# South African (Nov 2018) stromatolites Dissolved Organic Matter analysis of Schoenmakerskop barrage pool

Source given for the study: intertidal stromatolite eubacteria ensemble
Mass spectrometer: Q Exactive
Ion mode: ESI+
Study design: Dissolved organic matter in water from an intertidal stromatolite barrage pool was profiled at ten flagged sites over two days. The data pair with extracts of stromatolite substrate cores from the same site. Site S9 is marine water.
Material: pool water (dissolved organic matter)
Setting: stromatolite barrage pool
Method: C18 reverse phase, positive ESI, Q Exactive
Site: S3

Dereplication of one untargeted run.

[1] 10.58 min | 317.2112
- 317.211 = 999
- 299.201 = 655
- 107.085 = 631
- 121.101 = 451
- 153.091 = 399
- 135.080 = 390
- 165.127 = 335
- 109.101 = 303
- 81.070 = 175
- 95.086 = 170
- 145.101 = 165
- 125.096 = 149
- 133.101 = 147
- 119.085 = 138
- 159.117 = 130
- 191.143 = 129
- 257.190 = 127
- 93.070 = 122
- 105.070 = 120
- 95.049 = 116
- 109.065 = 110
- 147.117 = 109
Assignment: Composition C20H29O3+; not identified further. (p = 1.00).
Annotated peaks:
  81.070 C6H9+
  93.070 C7H9+
  95.049 C6H7O+
  95.086 C7H11+
  105.070 C8H9+
  107.085 C8H11+
  109.065 C7H9O+
  109.101 C8H13+
  119.085 C9H11+
  125.096 C8H13O+
  135.080 C9H11O+
  145.101 C11H13+
  147.117 C11H15+
  153.091 C9H13O2+
  159.117 C12H15+
  165.127 C11H17O+
  191.143 C13H19O+
  257.190 C18H25O+
  299.201 C20H27O2+
  317.211 precursor

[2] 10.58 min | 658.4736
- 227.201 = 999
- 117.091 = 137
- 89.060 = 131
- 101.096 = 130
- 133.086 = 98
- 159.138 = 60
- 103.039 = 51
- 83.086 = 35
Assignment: Ion C32H68NO12+, likely [M+NH4]+ of C32H64O12; structure open. (p = 0.97).
Annotated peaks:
  89.060 C4H9O2+
  101.096 C6H13O+
  103.039 C4H7O3+
  117.091 C6H13O2+
  159.138 C9H19O2+
  227.201 C14H27O2+
Structure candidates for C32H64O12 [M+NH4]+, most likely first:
  CCCCCCCCCCCC(=O)OCCOCCOCCOCCOCCOCCOCCOCCOCCOCCO, p=32%
  none of these, p=68%

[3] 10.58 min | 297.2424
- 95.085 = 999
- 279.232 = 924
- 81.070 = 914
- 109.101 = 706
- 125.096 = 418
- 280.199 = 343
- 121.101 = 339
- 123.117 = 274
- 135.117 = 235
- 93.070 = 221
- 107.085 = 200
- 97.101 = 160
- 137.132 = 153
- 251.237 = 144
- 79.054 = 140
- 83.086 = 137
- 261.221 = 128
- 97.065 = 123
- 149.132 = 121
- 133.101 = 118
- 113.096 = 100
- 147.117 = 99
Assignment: Composition C18H33O3+; not identified further. (p = 1.00).
Annotated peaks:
  79.054 C6H7+
  81.070 C6H9+
  83.086 C6H11+
  93.070 C7H9+
  95.085 C7H11+
  97.065 C6H9O+
  97.101 C7H13+
  107.085 C8H11+
  109.101 C8H13+
  113.096 C7H13O+
  123.117 C9H15+
  125.096 C8H13O+
  135.117 C10H15+
  137.132 C10H17+
  147.117 C11H15+
  149.132 C11H17+
  251.237 C17H31O+
  261.221 C18H29O+
  279.232 C18H31O2+

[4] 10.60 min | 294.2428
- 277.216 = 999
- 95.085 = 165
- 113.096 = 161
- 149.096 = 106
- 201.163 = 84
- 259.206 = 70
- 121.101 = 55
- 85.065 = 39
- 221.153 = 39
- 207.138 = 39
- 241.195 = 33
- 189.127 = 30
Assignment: Ion C18H32NO2+, likely [M+NH4]+ of C18H28O2; structure open. (p = 0.98).
Annotated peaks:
  95.085 C7H11+
  113.096 C7H13O+
  149.096 C10H13O+
  201.163 C15H21+
  259.206 C18H27O+
  277.216 C18H29O2+

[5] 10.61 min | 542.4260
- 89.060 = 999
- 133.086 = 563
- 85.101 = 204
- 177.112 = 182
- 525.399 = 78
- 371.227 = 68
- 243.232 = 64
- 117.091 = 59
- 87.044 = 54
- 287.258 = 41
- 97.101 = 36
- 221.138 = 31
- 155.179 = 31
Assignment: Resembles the [M+NH4]+ spectrum of Polidocanol (CCCCCCCCCCCCOCCOCCOCCOCCOCCOCCOCCOCCOCCO, m/z 600.4681); the precursor differs by -C3H6O. 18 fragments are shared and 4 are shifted. That gives C27H56O9 ([M+NH4]+). The formula is firmer than the structure.
Annotated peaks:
  85.101 C6H13+
  87.044 C4H7O2+
  89.060 C4H9O2+
  97.101 C7H13+
  117.091 C6H13O2+
  155.179 C11H23+
  177.112 C8H17O4+
  221.138 C10H21O5+
  243.232 C15H31O2+
  371.227 C16H35O9+
  525.399 C27H57O9+

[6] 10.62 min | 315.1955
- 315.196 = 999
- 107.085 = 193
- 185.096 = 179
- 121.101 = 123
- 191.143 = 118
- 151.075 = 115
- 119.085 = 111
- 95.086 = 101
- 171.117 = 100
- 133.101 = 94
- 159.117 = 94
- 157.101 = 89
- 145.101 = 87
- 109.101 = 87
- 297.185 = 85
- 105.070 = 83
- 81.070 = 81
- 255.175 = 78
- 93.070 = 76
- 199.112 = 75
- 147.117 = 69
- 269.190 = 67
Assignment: Composition C20H27O3+; not identified further. (p = 1.00).
Annotated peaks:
  81.070 C6H9+
  93.070 C7H9+
  95.086 C7H11+
  105.070 C8H9+
  107.085 C8H11+
  109.101 C8H13+
  119.085 C9H11+
  145.101 C11H13+
  147.117 C11H15+
  151.075 C9H11O2+
  157.101 C12H13+
  159.117 C12H15+
  171.117 C13H15+
  185.096 C13H13O+
  191.143 C13H19O+
  199.112 C14H15O+
  255.175 C18H23O+
  269.190 C19H25O+
  297.185 C20H25O2+
  315.196 precursor
Structure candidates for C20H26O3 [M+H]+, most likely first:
  4-Oxoretinoic acid, CC(C=CC1=C(C)C(=O)CCC1(C)C)=CC=CC(C)=CC(=O)O, p=25%
  none of these, p=75%

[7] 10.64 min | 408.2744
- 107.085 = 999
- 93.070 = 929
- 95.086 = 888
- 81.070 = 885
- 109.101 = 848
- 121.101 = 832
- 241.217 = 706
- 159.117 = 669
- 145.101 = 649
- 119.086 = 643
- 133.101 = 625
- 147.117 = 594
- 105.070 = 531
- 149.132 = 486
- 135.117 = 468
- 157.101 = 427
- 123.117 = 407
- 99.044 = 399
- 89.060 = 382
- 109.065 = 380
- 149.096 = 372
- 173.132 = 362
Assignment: Ion C23H38NO5+, likely [M+NH4]+ of C23H34O5; structure open. (p = 0.95).
Annotated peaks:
  81.070 C6H9+
  93.070 C7H9+
  95.086 C7H11+
  99.044 C5H7O2+
  105.070 C8H9+
  107.085 C8H11+
  109.065 C7H9O+
  109.101 C8H13+
  119.086 C9H11+
  123.117 C9H15+
  135.117 C10H15+
  145.101 C11H13+
  147.117 C11H15+
  149.096 C10H13O+
  149.132 C11H17+
  157.101 C12H13+
  159.117 C12H15+
  173.132 C13H17+
  241.217 C15H29O2+

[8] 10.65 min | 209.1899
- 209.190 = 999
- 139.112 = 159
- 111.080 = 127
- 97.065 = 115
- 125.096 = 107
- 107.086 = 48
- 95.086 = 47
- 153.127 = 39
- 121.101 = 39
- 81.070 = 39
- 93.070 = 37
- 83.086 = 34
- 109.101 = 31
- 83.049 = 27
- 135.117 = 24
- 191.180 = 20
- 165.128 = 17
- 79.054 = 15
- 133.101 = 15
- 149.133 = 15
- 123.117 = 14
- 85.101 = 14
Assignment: Composition C14H25O+; not identified further. (p = 1.00).
Annotated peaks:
  79.054 C6H7+
  81.070 C6H9+
  83.049 C5H7O+
  83.086 C6H11+
  85.101 C6H13+
  93.070 C7H9+
  95.086 C7H11+
  97.065 C6H9O+
  107.086 C8H11+
  109.101 C8H13+
  111.080 C7H11O+
  123.117 C9H15+
  125.096 C8H13O+
  135.117 C10H15+
  139.112 C9H15O+
  149.133 C11H17+
  153.127 C10H17O+
  165.128 C11H17O+
  191.180 C14H23+
  209.190 precursor

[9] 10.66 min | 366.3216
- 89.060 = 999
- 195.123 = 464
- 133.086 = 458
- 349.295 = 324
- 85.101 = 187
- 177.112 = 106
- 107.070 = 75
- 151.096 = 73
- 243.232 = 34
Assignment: Ion C19H44NO5+, likely [M+NH4]+ of C19H40O5; structure open. Class: Organooxygen compounds. (p = 0.99).
Annotated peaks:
  85.101 C6H13+
  107.070 C4H11O3+
  151.096 C6H15O4+
  195.123 C8H19O5+
  349.295 C19H41O5+
Structure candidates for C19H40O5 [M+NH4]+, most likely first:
  2-[2-[2-(2-undecoxyethoxy)ethoxy]ethoxy]ethanol, CCCCCCCCCCCOCCOCCOCCOCCO, p=49%
  none of these, p=51%

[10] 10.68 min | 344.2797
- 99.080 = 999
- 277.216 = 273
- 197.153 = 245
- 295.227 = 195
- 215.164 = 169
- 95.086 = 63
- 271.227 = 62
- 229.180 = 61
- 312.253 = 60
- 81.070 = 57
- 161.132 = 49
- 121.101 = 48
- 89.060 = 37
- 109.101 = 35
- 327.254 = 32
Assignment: Composition C19H38NO4+; not identified further. (p = 0.99).
Annotated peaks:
  81.070 C6H9+
  95.086 C7H11+
  99.080 C6H11O+
  161.132 C12H17+
  197.153 C12H21O2+
  215.164 C12H23O3+
  229.180 C13H25O3+
  271.227 C16H31O3+
  277.216 C18H29O2+
  295.227 C18H31O3+
  312.253 C18H34NO3+

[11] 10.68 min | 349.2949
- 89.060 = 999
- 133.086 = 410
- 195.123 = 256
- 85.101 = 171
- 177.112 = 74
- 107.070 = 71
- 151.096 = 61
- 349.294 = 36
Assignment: Ion C19H41O5+, likely [M+H]+ of C19H40O5; structure open. Class: Organooxygen compounds. (p = 0.98).
Annotated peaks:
  85.101 C6H13+
  107.070 C4H11O3+
  151.096 C6H15O4+
  195.123 C8H19O5+
  349.294 precursor
Structure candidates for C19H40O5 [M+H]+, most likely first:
  2-[2-[2-(2-undecoxyethoxy)ethoxy]ethoxy]ethanol, CCCCCCCCCCCOCCOCCOCCOCCO, p=30%
  2-[2-[2-[2-(3-methyldecoxy)ethoxy]ethoxy]ethoxy]ethanol, CCCCCCCC(C)CCOCCOCCOCCOCCO, p=6%
  2-[2-[2-[2-(2-methyldecoxy)ethoxy]ethoxy]ethoxy]ethanol, CCCCCCCCC(C)COCCOCCOCCOCCO, p=5%
  2-[2-[2-[2-(9-methyldecoxy)ethoxy]ethoxy]ethoxy]ethanol, CC(C)CCCCCCCCOCCOCCOCCOCCO, p=4%
  2-[2-[2-[2-(4-methyldecoxy)ethoxy]ethoxy]ethoxy]ethanol, CCCCCCC(C)CCCOCCOCCOCCOCCO, p=3%
  none of these, p=52%

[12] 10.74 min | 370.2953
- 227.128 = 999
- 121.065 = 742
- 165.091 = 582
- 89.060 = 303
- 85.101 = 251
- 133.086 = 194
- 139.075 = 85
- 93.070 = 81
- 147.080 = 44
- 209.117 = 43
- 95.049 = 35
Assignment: Ion C21H40NO4+, likely [M+NH4]+ of C21H36O4; structure open. Class: Phenol ethers. (p = 0.99).
Annotated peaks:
  85.101 C6H13+
  93.070 C7H9+
  121.065 C8H9O+
  139.075 C8H11O2+
  147.080 C10H11O+
  165.091 C10H13O2+
  227.128 C12H19O4+
Structure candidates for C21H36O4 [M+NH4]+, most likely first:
  CCCCCCC(C)(C)c1ccc(OCCOCCOCCO)cc1, p=29%
  none of these, p=71%

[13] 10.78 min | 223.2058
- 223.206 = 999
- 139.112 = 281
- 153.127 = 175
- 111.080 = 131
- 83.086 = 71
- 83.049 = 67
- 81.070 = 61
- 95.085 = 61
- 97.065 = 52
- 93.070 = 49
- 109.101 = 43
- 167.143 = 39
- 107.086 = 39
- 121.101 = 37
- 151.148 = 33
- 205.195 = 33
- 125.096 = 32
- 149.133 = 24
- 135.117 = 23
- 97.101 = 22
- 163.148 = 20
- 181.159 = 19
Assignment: Ion C15H27O+, likely [M+H]+ of C15H26O; structure open. (p = 0.99).
Annotated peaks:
  81.070 C6H9+
  83.049 C5H7O+
  83.086 C6H11+
  93.070 C7H9+
  95.085 C7H11+
  97.065 C6H9O+
  97.101 C7H13+
  107.086 C8H11+
  109.101 C8H13+
  111.080 C7H11O+
  125.096 C8H13O+
  135.117 C10H15+
  139.112 C9H15O+
  149.133 C11H17+
  151.148 C11H19+
  153.127 C10H17O+
  163.148 C12H19+
  167.143 C11H19O+
  181.159 C12H21O+
  205.195 C15H25+
  223.206 precursor

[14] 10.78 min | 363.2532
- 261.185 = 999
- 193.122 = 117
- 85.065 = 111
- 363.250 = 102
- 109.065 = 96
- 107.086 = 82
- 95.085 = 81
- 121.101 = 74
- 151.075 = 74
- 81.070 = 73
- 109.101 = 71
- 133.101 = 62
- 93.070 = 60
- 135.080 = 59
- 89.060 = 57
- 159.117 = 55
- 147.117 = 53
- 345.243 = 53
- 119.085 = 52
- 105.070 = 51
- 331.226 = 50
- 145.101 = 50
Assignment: Composition C22H35O4+; not identified further. (p = 1.00).
Annotated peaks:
  81.070 C6H9+
  85.065 C5H9O+
  93.070 C7H9+
  95.085 C7H11+
  105.070 C8H9+
  107.086 C8H11+
  109.065 C7H9O+
  109.101 C8H13+
  119.085 C9H11+
  135.080 C9H11O+
  145.101 C11H13+
  147.117 C11H15+
  151.075 C9H11O2+
  159.117 C12H15+
  193.122 C12H17O2+
  261.185 C17H25O2+
  331.226 C21H31O3+
  345.243 C22H33O3+
  363.250 precursor

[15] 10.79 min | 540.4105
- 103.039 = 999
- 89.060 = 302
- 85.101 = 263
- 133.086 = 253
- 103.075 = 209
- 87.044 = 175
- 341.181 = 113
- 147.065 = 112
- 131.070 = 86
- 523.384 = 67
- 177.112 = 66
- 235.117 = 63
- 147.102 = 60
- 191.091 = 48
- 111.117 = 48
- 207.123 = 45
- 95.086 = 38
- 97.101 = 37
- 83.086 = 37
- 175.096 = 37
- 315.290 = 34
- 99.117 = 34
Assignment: Ion C27H58NO9+, likely [M+NH4]+ of C27H54O9; structure open. Class: Carboxylic acids and derivatives. (p = 0.92).
Annotated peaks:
  85.101 C6H13+
  87.044 C4H7O2+
  89.060 C4H9O2+
  103.039 C4H7O3+
  103.075 C5H11O2+
  111.117 C8H15+
  131.070 C6H11O3+
  147.065 C6H11O4+
  147.102 C7H15O3+
  177.112 C8H17O4+
  191.091 C8H15O5+
  207.123 C9H19O5+
  235.117 C10H19O6+
  341.181 C14H29O9+
  523.384 C27H55O9+
Structure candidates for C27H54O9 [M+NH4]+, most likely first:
  CCCCCCCCCCCCCOCCOCCOCCOCCOCCOCCOCC(=O)O, p=13%
  none of these, p=87%

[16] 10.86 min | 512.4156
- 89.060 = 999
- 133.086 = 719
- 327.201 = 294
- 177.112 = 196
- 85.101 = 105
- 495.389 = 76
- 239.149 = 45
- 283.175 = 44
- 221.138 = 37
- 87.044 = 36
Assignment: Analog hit: Polidocanol | CCCCCCCCCCCCOCCOCCOCCOCCOCCOCCOCCOCCOCCO | [M+NH4]+ | delta -88.0524 | -C4H8O2. (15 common, 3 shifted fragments) Formula C26H54O8, [M+NH4]+. The formula is firmer than the structure.
Annotated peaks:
  85.101 C6H13+
  87.044 C4H7O2+
  89.060 C4H9O2+
  177.112 C8H17O4+
  221.138 C10H21O5+
  239.149 C10H23O6+
  283.175 C12H27O7+
  327.201 C14H31O8+
  495.389 C26H55O8+

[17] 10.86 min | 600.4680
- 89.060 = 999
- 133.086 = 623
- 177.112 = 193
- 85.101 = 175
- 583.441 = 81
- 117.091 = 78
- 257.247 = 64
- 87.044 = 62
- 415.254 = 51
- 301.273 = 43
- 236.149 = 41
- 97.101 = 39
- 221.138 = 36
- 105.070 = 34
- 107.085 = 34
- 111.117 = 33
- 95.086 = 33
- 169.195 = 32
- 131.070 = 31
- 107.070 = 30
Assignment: Tentative: Polidocanol (C30H62O10, [M+NH4]+), CCCCCCCCCCCCOCCOCCOCCOCCOCCOCCOCCOCCOCCO, or a close isomer. Chain isomers are possible. Class: Organic oxygen compounds > Organooxygen compounds.
Annotated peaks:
  85.101 C6H13+
  87.044 C4H7O2+
  89.060 C4H9O2+
  97.101 C7H13+
  107.070 C4H11O3+
  111.117 C8H15+
  117.091 C6H13O2+
  131.070 C6H11O3+
  169.195 C12H25+
  177.112 C8H17O4+
  221.138 C10H21O5+
  257.247 C16H33O2+
  301.273 C18H37O3+
  415.254 C18H39O10+
  583.441 C30H63O10+

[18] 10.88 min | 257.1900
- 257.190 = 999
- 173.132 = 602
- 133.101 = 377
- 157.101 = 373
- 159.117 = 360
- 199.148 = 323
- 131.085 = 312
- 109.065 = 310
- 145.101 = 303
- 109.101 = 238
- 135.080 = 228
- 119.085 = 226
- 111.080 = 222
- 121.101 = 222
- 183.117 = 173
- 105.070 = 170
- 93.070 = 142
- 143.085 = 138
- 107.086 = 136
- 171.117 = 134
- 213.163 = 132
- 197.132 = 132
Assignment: Composition C18H25O+; not identified further. (p = 1.00).
Annotated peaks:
  93.070 C7H9+
  105.070 C8H9+
  107.086 C8H11+
  109.065 C7H9O+
  109.101 C8H13+
  111.080 C7H11O+
  119.085 C9H11+
  131.085 C10H11+
  135.080 C9H11O+
  143.085 C11H11+
  145.101 C11H13+
  157.101 C12H13+
  159.117 C12H15+
  171.117 C13H15+
  173.132 C13H17+
  183.117 C14H15+
  197.132 C15H17+
  199.148 C15H19+
  213.163 C16H21+
  257.190 precursor

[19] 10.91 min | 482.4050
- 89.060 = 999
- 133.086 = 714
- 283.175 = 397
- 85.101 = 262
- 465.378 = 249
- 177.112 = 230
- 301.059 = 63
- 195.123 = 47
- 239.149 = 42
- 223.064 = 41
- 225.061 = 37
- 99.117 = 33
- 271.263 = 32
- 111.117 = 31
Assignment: Ion C25H56NO7+, likely [M+NH4]+ of C25H52O7; structure open. Class: Organooxygen compounds. (p = 0.99).
Annotated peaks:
  85.101 C6H13+
  195.123 C8H19O5+
  239.149 C10H23O6+
  283.175 C12H27O7+
  465.378 C25H53O7+
Structure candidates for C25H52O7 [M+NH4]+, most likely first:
  CCCCCCCCCCCCCOCCOCCOCCOCCOCCOCCO, p=30%
  CC(C)CCCCCCCCCCOCCOCCOCCOCCOCCOCCO, p=9%
  none of these, p=61%

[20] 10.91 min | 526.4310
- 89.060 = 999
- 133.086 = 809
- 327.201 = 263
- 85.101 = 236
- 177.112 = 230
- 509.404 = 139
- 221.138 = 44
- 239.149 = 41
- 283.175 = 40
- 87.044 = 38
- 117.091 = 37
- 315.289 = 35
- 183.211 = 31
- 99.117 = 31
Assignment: Ion C27H60NO8+, likely [M+NH4]+ of C27H56O8; structure open. Class: Organooxygen compounds. (p = 0.97).
Annotated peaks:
  85.101 C6H13+
  239.149 C10H23O6+
  327.201 C14H31O8+
  509.404 C27H57O8+
Structure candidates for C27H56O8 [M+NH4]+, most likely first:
  CCCCCCCCCCCCCOCCOCCOCCOCCOCCOCCOCCO, p=19%
  CCCCCCCCCCCC(C)OCCOCCOCCOCCOCCOCCOCCO (in silico), p=10%
  none of these, p=71%

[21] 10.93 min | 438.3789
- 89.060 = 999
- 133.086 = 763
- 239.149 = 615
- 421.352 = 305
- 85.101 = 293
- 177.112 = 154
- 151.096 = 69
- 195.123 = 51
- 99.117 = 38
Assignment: Ion C23H52NO6+, likely [M+NH4]+ of C23H48O6; structure open. Class: Organooxygen compounds. (p = 0.99).
Annotated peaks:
  85.101 C6H13+
  151.096 C6H15O4+
  195.123 C8H19O5+
  239.149 C10H23O6+
  421.352 C23H49O6+
Structure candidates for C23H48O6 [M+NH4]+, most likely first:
  2-[2-[2-[2-(2-tridecoxyethoxy)ethoxy]ethoxy]ethoxy]ethanol, CCCCCCCCCCCCCOCCOCCOCCOCCOCCO, p=30%
  none of these, p=70%

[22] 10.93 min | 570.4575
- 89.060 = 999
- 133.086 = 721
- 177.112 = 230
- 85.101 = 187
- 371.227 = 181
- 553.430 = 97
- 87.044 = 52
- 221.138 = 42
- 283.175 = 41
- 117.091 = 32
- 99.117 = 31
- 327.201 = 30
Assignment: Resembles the [M+NH4]+ spectrum of Polidocanol (CCCCCCCCCCCCOCCOCCOCCOCCOCCOCCOCCOCCOCCO, m/z 600.4681); the precursor differs by -CH2O. 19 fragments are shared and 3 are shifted. That gives C29H60O9 ([M+NH4]+). The scaffold is a hypothesis.
Annotated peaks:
  85.101 C6H13+
  87.044 C4H7O2+
  89.060 C4H9O2+
  99.117 C7H15+
  117.091 C6H13O2+
  177.112 C8H17O4+
  221.138 C10H21O5+
  283.175 C12H27O7+
  327.201 C14H31O8+
  371.227 C16H35O9+
  553.430 C29H61O9+

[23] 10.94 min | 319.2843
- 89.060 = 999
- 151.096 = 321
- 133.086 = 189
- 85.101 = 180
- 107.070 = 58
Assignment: Neutral formula C18H38O4 ([M+H]+); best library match Triethylene Glycol Monododecyl Ether, SMILES CCCCCCCCCCCCOCCOCCOCCO. Chain, branch and double-bond positions are not determined.
Annotated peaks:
  85.101 C6H13+
  107.070 C4H11O3+
  151.096 C6H15O4+

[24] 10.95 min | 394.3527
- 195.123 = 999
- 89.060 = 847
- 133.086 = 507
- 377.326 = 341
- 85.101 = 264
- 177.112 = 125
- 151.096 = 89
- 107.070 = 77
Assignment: Ion C21H48NO5+, likely [M+NH4]+ of C21H44O5; structure open. Class: Organooxygen compounds. (p = 0.96).
Annotated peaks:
  85.101 C6H13+
  107.070 C4H11O3+
  151.096 C6H15O4+
  195.123 C8H19O5+
  377.326 C21H45O5+
Structure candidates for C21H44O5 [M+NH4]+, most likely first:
  2-[2-[2-(2-tridecoxyethoxy)ethoxy]ethoxy]ethanol, CCCCCCCCCCCCCOCCOCCOCCOCCO, p=13%
  2-[2-[2-(2-tridecan-7-yloxyethoxy)ethoxy]ethoxy]ethanol, CCCCCCC(CCCCCC)OCCOCCOCCOCCO, p=6%
  CCCCCCCCCCCC(C)OCCOCCOCCOCCO (in silico), p=4%
  none of these, p=77%

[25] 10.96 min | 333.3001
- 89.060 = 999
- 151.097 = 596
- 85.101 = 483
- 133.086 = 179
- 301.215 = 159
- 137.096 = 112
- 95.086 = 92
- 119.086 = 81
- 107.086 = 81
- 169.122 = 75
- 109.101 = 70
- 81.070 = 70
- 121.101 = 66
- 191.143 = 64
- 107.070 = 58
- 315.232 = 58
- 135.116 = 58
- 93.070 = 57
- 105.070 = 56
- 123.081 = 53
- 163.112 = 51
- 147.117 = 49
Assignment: Ion C19H41O4+, likely [M+H]+ of C19H40O4; structure open. Class: Organooxygen compounds. (p = 0.95).
Annotated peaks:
  81.070 C6H9+
  85.101 C6H13+
  93.070 C7H9+
  95.086 C7H11+
  105.070 C8H9+
  107.070 C4H11O3+
  107.086 C8H11+
  109.101 C8H13+
  119.086 C9H11+
  135.116 C10H15+
  137.096 C9H13O+
  147.117 C11H15+
  151.097 C6H15O4+
  169.122 C10H17O2+
Structure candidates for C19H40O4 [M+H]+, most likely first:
  2-[2-(2-tridecoxyethoxy)ethoxy]ethanol, CCCCCCCCCCCCCOCCOCCOCCO, p=51%
  none of these, p=49%
